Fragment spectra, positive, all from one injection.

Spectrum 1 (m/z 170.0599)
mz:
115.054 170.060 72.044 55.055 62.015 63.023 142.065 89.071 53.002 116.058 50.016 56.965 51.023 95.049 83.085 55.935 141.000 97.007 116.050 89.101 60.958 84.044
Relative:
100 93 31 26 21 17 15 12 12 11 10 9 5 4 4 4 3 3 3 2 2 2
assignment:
[C9H7+ (loss of C2HNO)] [C11H8NO+ (precursor)] - - - [C5H3+ (loss of C6H5NO)] [C10H8N+ (loss of CO)] - [C3HO+ (loss of C8H7N)] - [C4H2+•] - [C4H3+ (loss of C7H5NO)] - - - - - - - - -
-> The ion is C11H8NO+. Estimated probability 1.00. It comes off at 271 s.
Structure candidates for C11H9NO2 [M+H-H2O]+, most likely first: 0.07 3-amino-2-naphthoic acid, Nc1cc2ccccc2cc1C(=O)O | 0.03 Indoleacrylic acid, O=C(O)C=Cc1c[nH]c2ccccc12 | 0.90 not listed

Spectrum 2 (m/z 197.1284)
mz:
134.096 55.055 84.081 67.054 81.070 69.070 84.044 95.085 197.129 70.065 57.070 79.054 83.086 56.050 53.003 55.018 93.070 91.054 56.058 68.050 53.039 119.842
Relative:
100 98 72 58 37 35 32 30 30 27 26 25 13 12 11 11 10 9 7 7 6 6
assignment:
[C9H12N+ (loss of CH5NO2)] [C4H7+ (loss of C6H10N2O2)] [C5H10N+ (loss of C5H7NO2)] [C5H7+ (loss of C5H10N2O2)] [C6H9+ (loss of C4H8N2O2)] [C5H9+ (loss of C5H8N2O2)] [C4H6NO+ (loss of C6H11NO)] [C7H11+ (loss of C3H6N2O2)] [C10H17N2O2+ (precursor)] [C4H8N+ (loss of C6H9NO2)] [C4H9+ (loss of C6H8N2O2)] [C6H7+ (loss of C4H10N2O2)] [C6H11+ (loss of C4H6N2O2)] [C3H6N+ (loss of C7H11NO2)] [C3HO+ (loss of C7H16N2O)] [C3H3O+ (loss of C7H14N2O)] [C7H9+ (loss of C3H8N2O2)] [C7H7+ (loss of C3H10N2O2)] - [C4H6N+ (loss of C6H11NO2)] [C4H5+ (loss of C6H12N2O2)] -
-> The ion is C10H17N2O2+. Estimated probability 0.90. It comes off at 273 s.
Structure candidates for C10H16N2O2 [M+H]+, most likely first: 0.25 1,8-diisocyanatooctane, O=C=NCCCCCCCCN=C=O | 0.04 1,2-diisocyanatooctane, CCCCCCC(CN=C=O)N=C=O | 0.03 1,7-diisocyanato-4-methylheptane, CC(CCCN=C=O)CCCN=C=O | 0.68 not listed

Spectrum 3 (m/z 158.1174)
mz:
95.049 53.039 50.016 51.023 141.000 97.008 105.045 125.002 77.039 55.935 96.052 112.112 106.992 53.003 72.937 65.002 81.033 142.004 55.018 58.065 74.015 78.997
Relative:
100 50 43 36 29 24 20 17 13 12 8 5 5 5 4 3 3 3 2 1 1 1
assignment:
[C6H7O+ (loss of C2H9NO)] [C4H5+ (loss of C4H11NO2)] [C4H2+•] [C4H3+ (loss of C4H13NO2)] - - - - [C6H5+ (loss of C2H11NO2)] - - [C7H14N+ (loss of CH2O2)] - [C3HO+ (loss of C5H15NO)] - - - - - - - -
-> The ion is C8H16NO2+. Estimated probability 0.99. It comes off at 283 s.

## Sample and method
Species: Homo sapiens
Mass spectrometer: Q Exactive
Material: plasma
Clinical group: first episode psychosis
Data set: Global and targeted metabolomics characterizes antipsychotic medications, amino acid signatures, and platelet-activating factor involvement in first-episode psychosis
